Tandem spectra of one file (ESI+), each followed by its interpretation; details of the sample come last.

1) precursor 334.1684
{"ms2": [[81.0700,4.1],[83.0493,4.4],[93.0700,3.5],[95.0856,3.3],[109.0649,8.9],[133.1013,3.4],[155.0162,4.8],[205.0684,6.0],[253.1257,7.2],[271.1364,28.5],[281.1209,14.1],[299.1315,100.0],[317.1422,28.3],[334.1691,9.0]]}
Ion C15H28NO5S+, likely [M+NH4]+ of C15H24O5S; structure open. Estimated probability 0.97. tR 6.4 min.

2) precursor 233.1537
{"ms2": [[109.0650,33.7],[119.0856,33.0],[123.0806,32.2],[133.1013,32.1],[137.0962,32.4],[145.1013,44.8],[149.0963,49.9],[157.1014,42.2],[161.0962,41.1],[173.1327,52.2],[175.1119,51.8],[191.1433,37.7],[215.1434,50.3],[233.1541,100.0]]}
Composition C15H21O2+; not identified further. Estimated probability 1.00. tR 6.2 min.

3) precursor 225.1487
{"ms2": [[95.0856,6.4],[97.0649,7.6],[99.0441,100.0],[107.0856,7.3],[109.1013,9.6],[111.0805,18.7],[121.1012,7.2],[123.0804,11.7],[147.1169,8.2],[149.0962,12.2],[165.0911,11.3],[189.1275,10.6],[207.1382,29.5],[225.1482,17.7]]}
Composition C13H21O3+; not identified further. Estimated probability 1.00. tR 6.2 min.

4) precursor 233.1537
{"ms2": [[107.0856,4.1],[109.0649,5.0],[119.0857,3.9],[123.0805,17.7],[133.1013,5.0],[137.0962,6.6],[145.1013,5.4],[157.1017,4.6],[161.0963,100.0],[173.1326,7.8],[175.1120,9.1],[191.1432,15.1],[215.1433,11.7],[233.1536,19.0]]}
Composition C15H21O2+; not identified further. Estimated probability 1.00. tR 6.5 min.

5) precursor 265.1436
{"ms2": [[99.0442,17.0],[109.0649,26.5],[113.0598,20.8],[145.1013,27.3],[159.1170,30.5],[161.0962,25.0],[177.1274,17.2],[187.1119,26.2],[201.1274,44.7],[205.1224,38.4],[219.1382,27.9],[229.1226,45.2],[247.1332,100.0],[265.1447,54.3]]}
Composition C15H21O4+; not identified further. Estimated probability 1.00. tR 6.1 min.

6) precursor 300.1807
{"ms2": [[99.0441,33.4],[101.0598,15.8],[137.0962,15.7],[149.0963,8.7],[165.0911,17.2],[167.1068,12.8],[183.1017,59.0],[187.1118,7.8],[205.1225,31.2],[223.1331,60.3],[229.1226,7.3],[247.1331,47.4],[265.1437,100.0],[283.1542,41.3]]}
Ion C15H26NO5+, likely [M+NH4]+ of C15H22O5; structure open. Estimated probability 0.95. tR 6.1 min.

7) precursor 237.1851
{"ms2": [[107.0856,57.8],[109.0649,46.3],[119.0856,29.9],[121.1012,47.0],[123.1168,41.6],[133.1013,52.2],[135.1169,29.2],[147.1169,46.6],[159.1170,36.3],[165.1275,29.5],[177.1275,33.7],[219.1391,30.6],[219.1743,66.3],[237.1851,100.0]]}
Composition C15H25O2+; not identified further. Estimated probability 1.00. tR 6.5 min.

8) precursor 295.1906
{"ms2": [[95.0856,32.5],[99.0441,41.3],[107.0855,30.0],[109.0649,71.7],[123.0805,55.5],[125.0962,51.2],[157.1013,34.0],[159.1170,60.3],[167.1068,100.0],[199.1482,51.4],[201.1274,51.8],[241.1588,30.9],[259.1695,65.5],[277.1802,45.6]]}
Ion C17H27O4+, likely [M+H]+ of C17H26O4; structure open. Estimated probability 0.84. tR 6.5 min.

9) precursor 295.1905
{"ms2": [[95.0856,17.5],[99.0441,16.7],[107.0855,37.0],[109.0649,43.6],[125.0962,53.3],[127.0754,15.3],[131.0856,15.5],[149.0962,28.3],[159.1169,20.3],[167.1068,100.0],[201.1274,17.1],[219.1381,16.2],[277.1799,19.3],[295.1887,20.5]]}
Ion C17H27O4+, likely [M+H]+ of C17H26O4; structure open. Estimated probability 0.85. tR 6.3 min.

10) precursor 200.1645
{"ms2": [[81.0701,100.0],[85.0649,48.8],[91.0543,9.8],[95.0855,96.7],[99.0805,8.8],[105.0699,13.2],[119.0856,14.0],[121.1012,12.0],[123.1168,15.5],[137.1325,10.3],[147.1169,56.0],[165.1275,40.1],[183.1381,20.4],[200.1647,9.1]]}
Composition C11H22NO2+; not identified further. Estimated probability 0.96. tR 6.4 min.

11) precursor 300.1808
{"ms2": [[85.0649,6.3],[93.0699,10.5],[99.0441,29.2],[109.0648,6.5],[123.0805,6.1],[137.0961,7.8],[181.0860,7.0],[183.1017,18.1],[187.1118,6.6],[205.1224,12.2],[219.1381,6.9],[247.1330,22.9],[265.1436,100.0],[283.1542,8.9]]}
Composition C15H26NO5+; not identified further. Estimated probability 1.00. tR 6.3 min.

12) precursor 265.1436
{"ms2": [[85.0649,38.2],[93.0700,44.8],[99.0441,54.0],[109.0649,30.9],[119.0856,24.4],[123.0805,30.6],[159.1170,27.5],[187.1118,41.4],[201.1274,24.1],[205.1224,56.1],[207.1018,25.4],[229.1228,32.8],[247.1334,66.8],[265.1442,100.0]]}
Composition C15H21O4+; not identified further. Estimated probability 1.00. tR 6.3 min.

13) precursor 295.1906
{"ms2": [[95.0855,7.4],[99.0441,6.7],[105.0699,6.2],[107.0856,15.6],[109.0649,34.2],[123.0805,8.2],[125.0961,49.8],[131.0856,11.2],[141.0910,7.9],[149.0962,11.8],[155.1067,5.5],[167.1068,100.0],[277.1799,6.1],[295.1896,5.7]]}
Ion C17H27O4+, likely [M+H]+ of C17H26O4; structure open. Estimated probability 0.85. tR 6.1 min.

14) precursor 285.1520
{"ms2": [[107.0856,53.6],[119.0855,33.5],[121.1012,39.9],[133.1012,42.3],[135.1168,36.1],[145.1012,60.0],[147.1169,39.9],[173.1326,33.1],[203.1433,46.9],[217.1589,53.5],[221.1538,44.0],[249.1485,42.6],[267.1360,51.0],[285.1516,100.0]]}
Best ion formula, uncertain: C15H25O3S+. Estimated probability 0.76. tR 6.1 min.

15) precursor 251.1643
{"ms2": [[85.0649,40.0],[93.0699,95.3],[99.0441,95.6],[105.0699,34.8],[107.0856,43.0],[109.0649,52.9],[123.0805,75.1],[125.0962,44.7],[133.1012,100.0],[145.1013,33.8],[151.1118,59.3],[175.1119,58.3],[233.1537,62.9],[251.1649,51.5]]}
Level 3: related to the [M+H-2H2O]+ ion of Dihydroartemisinin, CC1CCC2C(C)C(O)OC3OC4(C)CCC1C32OO4, with +H2 (+2.0157 Da). Ion formula C15H23O3+. The formula is firmer than the structure. tR 6.4 min.

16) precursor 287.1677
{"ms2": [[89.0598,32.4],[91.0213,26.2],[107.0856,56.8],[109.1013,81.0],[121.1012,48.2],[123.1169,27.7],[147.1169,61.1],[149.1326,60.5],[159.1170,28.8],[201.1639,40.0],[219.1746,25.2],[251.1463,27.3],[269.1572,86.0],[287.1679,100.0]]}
Composition C15H27O3S+; not identified further. Estimated probability 0.91. tR 6.3 min.

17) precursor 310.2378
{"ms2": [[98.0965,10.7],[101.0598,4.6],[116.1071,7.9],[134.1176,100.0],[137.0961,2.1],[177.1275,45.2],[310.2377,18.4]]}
Ion C18H32NO3+, likely [M+H]+ of C18H31NO3; structure open. Likely class: Benzene and substituted derivatives. Estimated probability 0.95. tR 6.4 min.

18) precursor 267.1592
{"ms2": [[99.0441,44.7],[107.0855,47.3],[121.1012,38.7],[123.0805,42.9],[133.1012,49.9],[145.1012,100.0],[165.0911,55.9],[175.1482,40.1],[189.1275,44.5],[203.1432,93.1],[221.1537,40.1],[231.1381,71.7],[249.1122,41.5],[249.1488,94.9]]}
Composition C15H23O4+; not identified further. Likely class: Prenol lipids. Estimated probability 1.00. tR 6.1 min.

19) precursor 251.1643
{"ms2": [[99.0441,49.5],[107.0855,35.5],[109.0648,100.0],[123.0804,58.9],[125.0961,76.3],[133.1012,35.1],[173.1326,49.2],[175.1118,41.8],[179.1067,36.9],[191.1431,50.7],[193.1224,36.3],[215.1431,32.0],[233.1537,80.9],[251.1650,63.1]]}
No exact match. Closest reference: 5-hydroxyculmorin, CC1(C)C(O)CCC2(C)C3C(O)CC2(C)C(O)C31 ([M+H-H2O]+ 237.1849), shifted by +13.9793 (+O -H2). Ion formula C15H23O3+. The scaffold is a hypothesis. tR 6.1 min.

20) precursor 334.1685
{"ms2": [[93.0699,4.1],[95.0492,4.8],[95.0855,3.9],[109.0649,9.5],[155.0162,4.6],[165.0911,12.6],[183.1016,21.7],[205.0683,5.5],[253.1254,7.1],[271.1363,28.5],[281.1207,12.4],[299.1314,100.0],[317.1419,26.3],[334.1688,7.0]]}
Ion C15H28NO5S+, likely [M+NH4]+ of C15H24O5S; structure open. Estimated probability 0.97. tR 6.5 min.

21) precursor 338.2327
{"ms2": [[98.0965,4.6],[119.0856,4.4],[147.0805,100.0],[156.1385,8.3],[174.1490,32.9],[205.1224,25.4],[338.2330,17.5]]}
Composition C19H32NO4+; not identified further. Likely class: Benzene and substituted derivatives. Estimated probability 0.98. tR 6.3 min.

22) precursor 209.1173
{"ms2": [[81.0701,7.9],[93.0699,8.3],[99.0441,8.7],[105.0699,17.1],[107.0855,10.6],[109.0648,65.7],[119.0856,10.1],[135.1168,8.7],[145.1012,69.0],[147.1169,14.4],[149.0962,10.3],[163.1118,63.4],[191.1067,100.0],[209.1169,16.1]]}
Level 3: related to the [M+H]+ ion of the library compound, CCC=Cc1oc(O)c2c1CCC=C2, with +H2O (+18.0106 Da). Ion formula C12H17O3+. The scaffold is a hypothesis. tR 6.1 min.

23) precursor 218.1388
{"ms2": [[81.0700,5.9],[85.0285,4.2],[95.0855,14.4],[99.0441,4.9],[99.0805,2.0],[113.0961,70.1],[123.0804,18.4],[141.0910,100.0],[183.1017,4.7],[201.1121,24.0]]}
Composition C10H20NO4+; not identified further. Estimated probability 1.00. tR 6.1 min.

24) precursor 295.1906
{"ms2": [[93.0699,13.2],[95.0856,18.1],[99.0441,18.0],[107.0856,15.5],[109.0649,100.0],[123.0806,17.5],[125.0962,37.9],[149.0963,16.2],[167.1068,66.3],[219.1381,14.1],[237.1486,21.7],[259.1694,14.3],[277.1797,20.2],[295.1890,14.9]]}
Ion C17H27O4+, likely [M+H]+ of C17H26O4; structure open. Estimated probability 0.85. tR 6.4 min.

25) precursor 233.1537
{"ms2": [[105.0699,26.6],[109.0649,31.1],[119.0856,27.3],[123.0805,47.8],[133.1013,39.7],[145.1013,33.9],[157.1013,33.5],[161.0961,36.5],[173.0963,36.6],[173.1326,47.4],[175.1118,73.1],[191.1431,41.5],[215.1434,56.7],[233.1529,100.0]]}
Composition C15H21O2+; not identified further. Estimated probability 1.00. tR 6.3 min.

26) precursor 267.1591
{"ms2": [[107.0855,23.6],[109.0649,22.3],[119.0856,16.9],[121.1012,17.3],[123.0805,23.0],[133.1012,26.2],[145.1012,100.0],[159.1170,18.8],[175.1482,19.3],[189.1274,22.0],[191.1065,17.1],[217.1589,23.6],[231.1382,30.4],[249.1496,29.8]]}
Composition C15H23O4+; not identified further. Possibly formed in the source. Estimated probability 1.00. tR 6.2 min.

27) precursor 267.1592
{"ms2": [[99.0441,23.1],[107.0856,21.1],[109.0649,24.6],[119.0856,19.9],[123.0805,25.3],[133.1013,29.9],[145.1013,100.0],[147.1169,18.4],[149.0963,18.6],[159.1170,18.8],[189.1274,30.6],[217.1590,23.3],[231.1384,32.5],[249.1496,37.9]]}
Composition C15H23O4+; not identified further. Estimated probability 1.00. tR 6.4 min.

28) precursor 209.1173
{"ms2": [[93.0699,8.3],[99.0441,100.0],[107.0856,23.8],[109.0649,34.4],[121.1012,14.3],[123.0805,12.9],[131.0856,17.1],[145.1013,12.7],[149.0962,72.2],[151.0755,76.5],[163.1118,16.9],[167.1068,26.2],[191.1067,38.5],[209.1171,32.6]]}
Composition C12H17O3+; not identified further. Estimated probability 1.00. tR 6.2 min.

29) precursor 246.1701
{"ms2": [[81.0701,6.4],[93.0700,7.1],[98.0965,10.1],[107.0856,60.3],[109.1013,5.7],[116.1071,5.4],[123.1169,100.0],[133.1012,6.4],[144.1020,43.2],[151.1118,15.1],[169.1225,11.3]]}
Composition C12H24NO4+; not identified further. Estimated probability 1.00. tR 6.1 min.

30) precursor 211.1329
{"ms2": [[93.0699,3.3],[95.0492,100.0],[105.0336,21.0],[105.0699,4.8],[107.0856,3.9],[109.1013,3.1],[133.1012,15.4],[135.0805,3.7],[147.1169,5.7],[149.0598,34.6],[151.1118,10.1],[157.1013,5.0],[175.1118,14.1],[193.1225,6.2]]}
Composition C12H19O3+; not identified further. Estimated probability 1.00. tR 6.1 min.

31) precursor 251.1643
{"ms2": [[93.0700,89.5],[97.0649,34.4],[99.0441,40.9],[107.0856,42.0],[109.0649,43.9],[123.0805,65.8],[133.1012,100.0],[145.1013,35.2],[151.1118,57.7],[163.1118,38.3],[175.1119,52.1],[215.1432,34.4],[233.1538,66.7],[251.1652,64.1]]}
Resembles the [M+H-2H2O]+ spectrum of Dihydroartemisinin (CC1CCC2C(C)C(O)OC3OC4(C)CCC1C32OO4, m/z 249.1485); the precursor differs by +H2. That gives C15H23O3+. The formula is firmer than the structure. tR 6.3 min.

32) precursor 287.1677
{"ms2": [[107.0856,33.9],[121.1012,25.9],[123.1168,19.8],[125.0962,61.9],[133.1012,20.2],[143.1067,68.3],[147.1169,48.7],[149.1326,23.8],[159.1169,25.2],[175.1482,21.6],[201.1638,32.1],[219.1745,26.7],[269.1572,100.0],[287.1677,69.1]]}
Composition C15H27O3S+; not identified further. Estimated probability 0.91. tR 6.2 min.

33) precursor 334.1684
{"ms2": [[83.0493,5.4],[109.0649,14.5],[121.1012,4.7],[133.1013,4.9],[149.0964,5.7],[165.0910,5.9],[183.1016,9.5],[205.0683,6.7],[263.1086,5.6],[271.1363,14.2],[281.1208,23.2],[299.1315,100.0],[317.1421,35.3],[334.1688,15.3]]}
Ion C15H28NO5S+, likely [M+NH4]+ of C15H24O5S; structure open. Estimated probability 0.97. tR 6.3 min.

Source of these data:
Source given for the study: environmental samples
Mass spectrometer: Q Exactive
Study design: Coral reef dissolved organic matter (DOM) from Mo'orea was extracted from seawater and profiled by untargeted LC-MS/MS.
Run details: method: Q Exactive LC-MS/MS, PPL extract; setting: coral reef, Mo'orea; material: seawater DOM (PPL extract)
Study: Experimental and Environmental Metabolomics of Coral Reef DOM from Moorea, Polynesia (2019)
